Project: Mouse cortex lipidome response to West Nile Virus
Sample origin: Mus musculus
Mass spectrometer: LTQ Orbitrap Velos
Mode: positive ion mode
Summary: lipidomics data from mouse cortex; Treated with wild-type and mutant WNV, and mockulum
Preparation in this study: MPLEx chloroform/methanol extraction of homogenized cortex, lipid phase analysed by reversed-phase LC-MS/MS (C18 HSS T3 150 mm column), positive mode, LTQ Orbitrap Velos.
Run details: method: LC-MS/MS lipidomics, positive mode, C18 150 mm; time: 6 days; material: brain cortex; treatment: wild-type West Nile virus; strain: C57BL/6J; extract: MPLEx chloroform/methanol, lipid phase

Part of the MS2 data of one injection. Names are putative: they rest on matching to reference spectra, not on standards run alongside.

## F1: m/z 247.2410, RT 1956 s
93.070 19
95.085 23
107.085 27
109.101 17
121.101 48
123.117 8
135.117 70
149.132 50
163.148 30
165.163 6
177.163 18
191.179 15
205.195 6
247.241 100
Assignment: Ion formula C18H31+; adduct and structure open. (p = 1.00).
Fragment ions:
  93.070 = C7H9+
  95.085 = C7H11+
  107.085 = C8H11+
  109.101 = C8H13+
  121.101 = C9H13+
  123.117 = C9H15+
  135.117 = C10H15+
  149.132 = C11H17+ loss of C7H14
  163.148 = C12H19+ loss of C6H12
  165.163 = C12H21+ loss of C6H10
  177.163 = C13H21+ loss of C5H10
  191.179 = C14H23+ loss of C4H8
  205.195 = C15H25+ loss of C3H6
  247.241 = precursor

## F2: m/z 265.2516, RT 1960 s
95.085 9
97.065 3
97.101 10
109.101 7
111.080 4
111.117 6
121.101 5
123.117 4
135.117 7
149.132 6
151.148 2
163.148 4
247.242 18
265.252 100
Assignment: Ion formula C18H33O+; adduct and structure open. (p = 1.00).
Fragment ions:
  95.085 = C7H11+
  97.065 = C6H9O+
  97.101 = C7H13+
  109.101 = C8H13+
  111.080 = C7H11O+
  111.117 = C8H15+
  121.101 = C9H13+
  123.117 = C9H15+
  135.117 = C10H15+
  149.132 = C11H17+
  151.148 = C11H19+
  163.148 = C12H19+
  247.242 = C18H31+ loss of H2O
  265.252 = precursor

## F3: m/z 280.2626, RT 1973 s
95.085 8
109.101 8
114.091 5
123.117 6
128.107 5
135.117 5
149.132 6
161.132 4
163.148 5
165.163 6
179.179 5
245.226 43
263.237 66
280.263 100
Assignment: Ion formula C18H34NO+; adduct and structure open. (p = 1.00).
Fragment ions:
  95.085 = C7H11+
  109.101 = C8H13+
  114.091 = C6H12NO+
  123.117 = C9H15+
  128.107 = C7H14NO+
  135.117 = C10H15+
  149.132 = C11H17+
  163.148 = C12H19+
  165.163 = C12H21+
  179.179 = C13H23+
  245.226 = C18H29+ loss of H2O + NH3
  263.237 = C18H31O+ loss of NH3
  280.263 = precursor

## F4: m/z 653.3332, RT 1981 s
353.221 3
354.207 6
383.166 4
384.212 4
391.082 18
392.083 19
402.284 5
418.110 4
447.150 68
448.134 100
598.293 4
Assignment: Best formula C36H41FN8O3 as [M+H]+; not identified further.
Fragment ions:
  447.150 = C29H20FN2O2+
  448.134 = C29H19FNO3+
  598.293 = C33H37FN7O3+ loss of C3H5N

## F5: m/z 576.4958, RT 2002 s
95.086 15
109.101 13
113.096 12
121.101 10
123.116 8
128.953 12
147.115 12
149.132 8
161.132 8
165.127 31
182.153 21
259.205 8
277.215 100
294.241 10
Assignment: Ion formula C36H66NO4+; adduct and structure open. (p = 0.92).
Fragment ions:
  95.086 = C7H11+
  109.101 = C8H13+
  113.096 = C7H13O+
  121.101 = C9H13+
  123.116 = C9H15+
  149.132 = C11H17+
  161.132 = C12H17+
  165.127 = C11H17O+
  182.153 = C11H20NO+
  259.205 = C18H27O+
  277.215 = C18H29O2+

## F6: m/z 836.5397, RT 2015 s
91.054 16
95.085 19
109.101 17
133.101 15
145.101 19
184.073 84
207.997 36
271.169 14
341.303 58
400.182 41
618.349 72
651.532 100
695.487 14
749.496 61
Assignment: PS 40:6, C46H78NO10P, [M+H]+; phosphatidylserine by its class-specific fragments.
Fragment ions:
  91.054 = C7H7+
  95.085 = C7H11+
  109.101 = C8H13+
  133.101 = C10H13+
  145.101 = C11H13+
  271.169 = C18H23O2+
  341.303 = C21H41O3+
  618.349 = C31H55O10P+•

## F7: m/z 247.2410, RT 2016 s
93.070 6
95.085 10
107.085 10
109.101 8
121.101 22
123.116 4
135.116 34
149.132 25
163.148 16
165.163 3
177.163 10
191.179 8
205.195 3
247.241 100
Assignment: Ion formula C18H31+; adduct and structure open. (p = 1.00).
Fragment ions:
  93.070 = C7H9+
  95.085 = C7H11+
  107.085 = C8H11+
  109.101 = C8H13+
  121.101 = C9H13+
  123.116 = C9H15+
  135.116 = C10H15+
  149.132 = C11H17+ loss of C7H14
  163.148 = C12H19+ loss of C6H12
  165.163 = C12H21+ loss of C6H10
  177.163 = C13H21+ loss of C5H10
  191.179 = C14H23+ loss of C4H8
  205.195 = C15H25+ loss of C3H6
  247.241 = precursor

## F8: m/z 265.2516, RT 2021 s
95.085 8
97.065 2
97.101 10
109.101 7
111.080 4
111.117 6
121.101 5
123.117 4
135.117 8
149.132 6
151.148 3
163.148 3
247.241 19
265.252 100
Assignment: Ion formula C18H33O+; adduct and structure open. Class: Fatty Acyls. (p = 1.00).
Fragment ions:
  95.085 = C7H11+
  97.065 = C6H9O+
  97.101 = C7H13+
  109.101 = C8H13+
  111.080 = C7H11O+
  111.117 = C8H15+
  121.101 = C9H13+
  123.117 = C9H15+
  135.117 = C10H15+
  149.132 = C11H17+
  151.148 = C11H19+
  163.148 = C12H19+
  247.241 = C18H31+ loss of H2O
  265.252 = precursor

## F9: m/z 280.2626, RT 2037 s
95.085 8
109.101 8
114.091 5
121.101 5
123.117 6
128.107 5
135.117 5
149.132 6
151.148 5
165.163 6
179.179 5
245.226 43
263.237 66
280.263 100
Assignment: Ion formula C18H34NO+; adduct and structure open. (p = 1.00).
Fragment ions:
  95.085 = C7H11+
  109.101 = C8H13+
  114.091 = C6H12NO+
  121.101 = C9H13+
  123.117 = C9H15+
  128.107 = C7H14NO+
  135.117 = C10H15+
  149.132 = C11H17+
  151.148 = C11H19+
  165.163 = C12H21+
  179.179 = C13H23+
  245.226 = C18H29+ loss of H2O + NH3
  263.237 = C18H31O+ loss of NH3
  280.263 = precursor

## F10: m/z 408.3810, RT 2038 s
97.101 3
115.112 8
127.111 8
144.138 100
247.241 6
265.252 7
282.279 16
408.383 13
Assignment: Ion formula C26H50NO2+; adduct and structure open. (p = 0.92).
Fragment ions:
  115.112 = C7H15O+
  127.111 = C8H15O+
  144.138 = C8H18NO+
  247.241 = C18H31+
  265.252 = C18H33O+
  282.279 = C18H36NO+
  408.383 = precursor

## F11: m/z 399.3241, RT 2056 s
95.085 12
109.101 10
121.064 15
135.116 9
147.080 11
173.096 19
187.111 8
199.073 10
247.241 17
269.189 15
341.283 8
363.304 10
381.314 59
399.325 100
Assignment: Ion formula probably C27H43O2+. (p = 0.78).
Fragment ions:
  95.085 = C7H11+
  109.101 = C8H13+
  121.064 = C8H9O+
  135.116 = C10H15+
  147.080 = C10H11O+
  173.096 = C12H13O+
  187.111 = C13H15O+
  247.241 = C18H31+
  269.189 = C19H25O+
  341.283 = C24H37O+ loss of C3H6O
  363.304 = C27H39+ loss of 2 H2O
  381.314 = C27H41O+ loss of H2O
  399.325 = precursor

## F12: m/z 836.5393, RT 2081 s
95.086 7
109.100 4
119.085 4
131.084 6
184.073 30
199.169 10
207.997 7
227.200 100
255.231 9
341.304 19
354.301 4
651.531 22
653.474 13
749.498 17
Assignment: Ion C46H79NO10P+, likely [M+H]+ of C46H78NO10P; structure open. (p = 0.95).
Fragment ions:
  95.086 = C7H11+
  109.100 = C8H13+
  119.085 = C9H11+
  131.084 = C10H11+
  184.073 = C5H15NO4P+
  199.169 = C12H23O2+
  227.200 = C14H27O2+
  255.231 = C16H31O2+
  341.304 = C21H41O3+
  354.301 = C21H40NO3+

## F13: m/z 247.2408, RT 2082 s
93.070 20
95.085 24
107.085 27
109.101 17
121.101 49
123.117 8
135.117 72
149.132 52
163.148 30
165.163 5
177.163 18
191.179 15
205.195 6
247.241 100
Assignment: Ion formula C18H31+; adduct and structure open. Possibly formed in the source. (p = 1.00).
Fragment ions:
  93.070 = C7H9+
  95.085 = C7H11+
  107.085 = C8H11+
  109.101 = C8H13+
  121.101 = C9H13+
  123.117 = C9H15+
  135.117 = C10H15+
  149.132 = C11H17+ loss of C7H14
  163.148 = C12H19+ loss of C6H12
  165.163 = C12H21+ loss of C6H10
  177.163 = C13H21+ loss of C5H10
  191.179 = C14H23+ loss of C4H8
  205.195 = C15H25+ loss of C3H6
  247.241 = precursor

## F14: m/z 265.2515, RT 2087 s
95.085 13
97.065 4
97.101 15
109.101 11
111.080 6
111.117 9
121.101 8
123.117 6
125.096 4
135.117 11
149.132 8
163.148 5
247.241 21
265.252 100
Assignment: Ion formula C18H33O+; adduct and structure open. Class: Fatty Acyls. (p = 1.00).
Fragment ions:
  95.085 = C7H11+
  97.065 = C6H9O+
  97.101 = C7H13+
  109.101 = C8H13+
  111.080 = C7H11O+
  111.117 = C8H15+
  121.101 = C9H13+
  123.117 = C9H15+
  125.096 = C8H13O+
  135.117 = C10H15+
  149.132 = C11H17+
  163.148 = C12H19+
  247.241 = C18H31+ loss of H2O
  265.252 = precursor

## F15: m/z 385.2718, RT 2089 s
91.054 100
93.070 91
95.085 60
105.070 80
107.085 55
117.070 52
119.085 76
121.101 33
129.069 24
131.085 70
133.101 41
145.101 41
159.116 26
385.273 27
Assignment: Ion formula C25H37O3+; adduct and structure open. (p = 1.00).
Fragment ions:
  91.054 = C7H7+
  93.070 = C7H9+
  95.085 = C7H11+
  105.070 = C8H9+
  107.085 = C8H11+
  117.070 = C9H9+
  119.085 = C9H11+
  121.101 = C9H13+
  129.069 = C10H9+
  131.085 = C10H11+
  133.101 = C10H13+
  145.101 = C11H13+
  159.116 = C12H15+
  385.273 = precursor

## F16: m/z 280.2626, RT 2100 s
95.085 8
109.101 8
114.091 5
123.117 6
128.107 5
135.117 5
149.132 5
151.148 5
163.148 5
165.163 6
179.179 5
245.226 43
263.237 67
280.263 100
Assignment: Ion formula C18H34NO+; adduct and structure open. (p = 1.00).
Fragment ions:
  95.085 = C7H11+
  109.101 = C8H13+
  114.091 = C6H12NO+
  123.117 = C9H15+
  128.107 = C7H14NO+
  135.117 = C10H15+
  149.132 = C11H17+
  151.148 = C11H19+
  163.148 = C12H19+
  165.163 = C12H21+
  179.179 = C13H23+
  245.226 = C18H29+ loss of H2O + NH3
  263.237 = C18H31O+ loss of NH3
  280.263 = precursor

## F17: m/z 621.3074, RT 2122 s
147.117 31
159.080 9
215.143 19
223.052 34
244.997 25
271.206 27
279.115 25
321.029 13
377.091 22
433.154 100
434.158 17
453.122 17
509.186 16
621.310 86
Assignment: Ion C33H51O7P2+, likely [M+H]+ of C33H50O7P2; structure open. (p = 0.92).
Candidates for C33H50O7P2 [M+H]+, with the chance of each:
  CC(C)(C)c1ccc(OP2OCC3(CO2)COP(=O)(Oc2ccc(C(C)(C)C)cc2C(C)(C)C)OC3)c(C(C)(C)C)c1 (0.30)
  CC(C)(C)c1ccc(OP2(=O)OCC3(CO2)COP(=O)(c2ccc(C(C)(C)C)cc2C(C)(C)C)OC3)c(C(C)(C)C)c1 (in silico) (0.04)
  none of these (0.66)
Fragment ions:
  147.117 = C11H15+
  159.080 = C11H11O+
  215.143 = C15H19O+
  223.052 = C11H12O3P+
  244.997 = C5H11O7P2+
  271.206 = C19H27O+
  279.115 = C15H20O3P+
  321.029 = C11H15O7P2+
  377.091 = C15H23O7P2+
  433.154 = C19H31O7P2+
  453.122 = C21H27O7P2+
  509.186 = C25H35O7P2+
  621.310 = precursor

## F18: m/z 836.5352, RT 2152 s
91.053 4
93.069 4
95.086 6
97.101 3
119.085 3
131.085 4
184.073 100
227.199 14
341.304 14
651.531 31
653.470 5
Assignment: Lipid: PS 40:6 (C46H78NO10P, [M+H]+). Only the total of carbons and double bonds is known.
Fragment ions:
  95.086 = C7H11+
  227.199 = C14H27O2+
  341.304 = C21H41O3+

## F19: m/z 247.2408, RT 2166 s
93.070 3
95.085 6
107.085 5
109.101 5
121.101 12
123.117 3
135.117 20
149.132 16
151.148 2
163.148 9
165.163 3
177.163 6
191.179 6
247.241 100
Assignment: Ion formula C18H31+; adduct and structure open. (p = 1.00).
Fragment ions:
  93.070 = C7H9+
  95.085 = C7H11+
  107.085 = C8H11+
  109.101 = C8H13+
  121.101 = C9H13+
  123.117 = C9H15+
  135.117 = C10H15+
  149.132 = C11H17+ loss of C7H14
  151.148 = C11H19+ loss of C7H12
  163.148 = C12H19+ loss of C6H12
  165.163 = C12H21+ loss of C6H10
  177.163 = C13H21+ loss of C5H10
  191.179 = C14H23+ loss of C4H8
  247.241 = precursor

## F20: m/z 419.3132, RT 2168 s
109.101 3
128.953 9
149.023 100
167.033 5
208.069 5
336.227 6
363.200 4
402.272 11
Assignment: Ion C26H43O4+, likely [M+H]+ of C26H42O4; structure open. (p = 0.96).
Candidates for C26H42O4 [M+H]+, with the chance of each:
  Diisononyl phthalate, CC(C)CCCCCCOC(=O)c1ccccc1C(=O)OCCCCCCC(C)C (0.30)
  Octyl decyl phthalate, CCCCCCCCCCOC(=O)c1ccccc1C(=O)OCCCCCCCC (0.07)
  2-(16-methylheptadecoxycarbonyl)benzoic acid, CC(C)CCCCCCCCCCCCCCCOC(=O)c1ccccc1C(=O)O (0.06)
  2-octadecoxycarbonylbenzoic acid, CCCCCCCCCCCCCCCCCCOC(=O)c1ccccc1C(=O)O (0.05)
  Di(2-nonyl) phthalate, CCCCCCCC(C)OC(=O)c1ccccc1C(=O)OC(C)CCCCCCC (0.04)
  none of these (0.48)
Fragment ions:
  149.023 = C8H5O3+
  167.033 = C8H7O4+

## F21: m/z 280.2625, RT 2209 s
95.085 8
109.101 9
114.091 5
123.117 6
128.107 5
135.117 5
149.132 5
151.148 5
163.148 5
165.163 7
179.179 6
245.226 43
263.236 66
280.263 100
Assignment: Ion formula C18H34NO+; adduct and structure open. (p = 1.00).
Fragment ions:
  95.085 = C7H11+
  109.101 = C8H13+
  114.091 = C6H12NO+
  123.117 = C9H15+
  128.107 = C7H14NO+
  135.117 = C10H15+
  149.132 = C11H17+
  151.148 = C11H19+
  163.148 = C12H19+
  165.163 = C12H21+
  179.179 = C13H23+
  245.226 = C18H29+ loss of H2O + NH3
  263.236 = C18H31O+ loss of NH3
  280.263 = precursor

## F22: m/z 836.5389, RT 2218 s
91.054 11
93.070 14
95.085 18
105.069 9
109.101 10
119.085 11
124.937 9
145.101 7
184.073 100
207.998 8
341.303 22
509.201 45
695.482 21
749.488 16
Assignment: Ion C46H79NO10P+, likely [M+H]+ of C46H78NO10P; structure open. (p = 0.94).
Fragment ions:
  91.054 = C7H7+
  93.070 = C7H9+
  95.085 = C7H11+
  105.069 = C8H9+
  109.101 = C8H13+
  119.085 = C9H11+
  145.101 = C11H13+
  184.073 = C5H15NO4P+
  341.303 = C21H41O3+
  695.482 = C36H72O10P+

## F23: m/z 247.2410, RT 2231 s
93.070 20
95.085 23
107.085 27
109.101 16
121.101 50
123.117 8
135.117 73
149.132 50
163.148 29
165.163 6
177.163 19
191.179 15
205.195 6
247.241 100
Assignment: Ion formula C18H31+; adduct and structure open. (p = 1.00).
Fragment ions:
  93.070 = C7H9+
  95.085 = C7H11+
  107.085 = C8H11+
  109.101 = C8H13+
  121.101 = C9H13+
  123.117 = C9H15+
  135.117 = C10H15+
  149.132 = C11H17+ loss of C7H14
  163.148 = C12H19+ loss of C6H12
  165.163 = C12H21+ loss of C6H10
  177.163 = C13H21+ loss of C5H10
  191.179 = C14H23+ loss of C4H8
  205.195 = C15H25+ loss of C3H6
  247.241 = precursor

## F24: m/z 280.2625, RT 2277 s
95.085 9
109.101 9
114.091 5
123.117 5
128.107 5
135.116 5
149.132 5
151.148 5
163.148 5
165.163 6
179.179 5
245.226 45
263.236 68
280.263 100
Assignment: Ion formula C18H34NO+; adduct and structure open. Class: Fatty Acyls. (p = 1.00).
Fragment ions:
  95.085 = C7H11+
  109.101 = C8H13+
  114.091 = C6H12NO+
  123.117 = C9H15+
  128.107 = C7H14NO+
  135.116 = C10H15+
  149.132 = C11H17+
  151.148 = C11H19+
  163.148 = C12H19+
  165.163 = C12H21+
  179.179 = C13H23+
  245.226 = C18H29+ loss of H2O + NH3
  263.236 = C18H31O+ loss of NH3
  280.263 = precursor

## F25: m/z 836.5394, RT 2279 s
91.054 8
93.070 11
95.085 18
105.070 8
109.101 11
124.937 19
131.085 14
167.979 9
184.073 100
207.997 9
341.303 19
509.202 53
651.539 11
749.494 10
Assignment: Ion C46H79NO10P+, likely [M+H]+ of C46H78NO10P; structure open. (p = 0.96).
Fragment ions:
  91.054 = C7H7+
  93.070 = C7H9+
  95.085 = C7H11+
  105.070 = C8H9+
  109.101 = C8H13+
  131.085 = C10H11+
  184.073 = C5H15NO4P+
  341.303 = C21H41O3+

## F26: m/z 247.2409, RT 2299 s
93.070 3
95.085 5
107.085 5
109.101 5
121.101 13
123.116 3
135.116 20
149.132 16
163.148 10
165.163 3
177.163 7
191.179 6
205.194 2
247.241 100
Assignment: Ion formula C18H31+; adduct and structure open. (p = 1.00).
Fragment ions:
  93.070 = C7H9+
  95.085 = C7H11+
  107.085 = C8H11+
  109.101 = C8H13+
  121.101 = C9H13+
  123.116 = C9H15+
  135.116 = C10H15+
  149.132 = C11H17+ loss of C7H14
  163.148 = C12H19+ loss of C6H12
  165.163 = C12H21+ loss of C6H10
  177.163 = C13H21+ loss of C5H10
  191.179 = C14H23+ loss of C4H8
  205.194 = C15H25+ loss of C3H6
  247.241 = precursor

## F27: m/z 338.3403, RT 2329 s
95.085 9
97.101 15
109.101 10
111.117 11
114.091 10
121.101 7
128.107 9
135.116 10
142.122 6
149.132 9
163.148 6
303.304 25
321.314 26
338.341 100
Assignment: Lipid FA 22:1 amide (C22H43NO, [M+H]+), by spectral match.
Fragment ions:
  95.085 = C7H11+
  97.101 = C7H13+
  109.101 = C8H13+
  111.117 = C8H15+
  114.091 = C6H12NO+
  121.101 = C9H13+
  128.107 = C7H14NO+
  135.116 = C10H15+
  142.122 = C8H16NO+
  149.132 = C11H17+
  163.148 = C12H19+
  303.304 = C22H39+ loss of H2O + NH3
  321.314 = C22H41O+ loss of NH3
  338.341 = precursor

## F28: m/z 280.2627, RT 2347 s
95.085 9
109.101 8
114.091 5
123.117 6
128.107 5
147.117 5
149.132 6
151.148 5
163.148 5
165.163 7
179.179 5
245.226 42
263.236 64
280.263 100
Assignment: Ion formula C18H34NO+; adduct and structure open. (p = 1.00).
Fragment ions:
  95.085 = C7H11+
  109.101 = C8H13+
  114.091 = C6H12NO+
  123.117 = C9H15+
  128.107 = C7H14NO+
  147.117 = C11H15+
  149.132 = C11H17+
  151.148 = C11H19+
  163.148 = C12H19+
  165.163 = C12H21+
  179.179 = C13H23+
  245.226 = C18H29+ loss of H2O + NH3
  263.236 = C18H31O+ loss of NH3
  280.263 = precursor

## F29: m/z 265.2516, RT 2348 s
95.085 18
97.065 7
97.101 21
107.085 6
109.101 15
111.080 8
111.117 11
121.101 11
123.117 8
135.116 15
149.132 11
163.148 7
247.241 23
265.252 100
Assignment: Ion formula C18H33O+; adduct and structure open. (p = 1.00).
Fragment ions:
  95.085 = C7H11+
  97.065 = C6H9O+
  97.101 = C7H13+
  107.085 = C8H11+
  109.101 = C8H13+
  111.080 = C7H11O+
  111.117 = C8H15+
  121.101 = C9H13+
  123.117 = C9H15+
  135.116 = C10H15+
  149.132 = C11H17+
  163.148 = C12H19+
  247.241 = C18H31+ loss of H2O
  265.252 = precursor

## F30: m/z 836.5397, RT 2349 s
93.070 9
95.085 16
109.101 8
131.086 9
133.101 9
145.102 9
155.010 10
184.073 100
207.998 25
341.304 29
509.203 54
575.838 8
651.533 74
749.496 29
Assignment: phosphatidylserine; PS 40:6; C46H78NO10P; [M+H]+.
Fragment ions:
  93.070 = C7H9+
  95.085 = C7H11+
  109.101 = C8H13+
  131.086 = C10H11+
  133.101 = C10H13+
  155.010 = C3H8O5P+
  341.304 = C21H41O3+
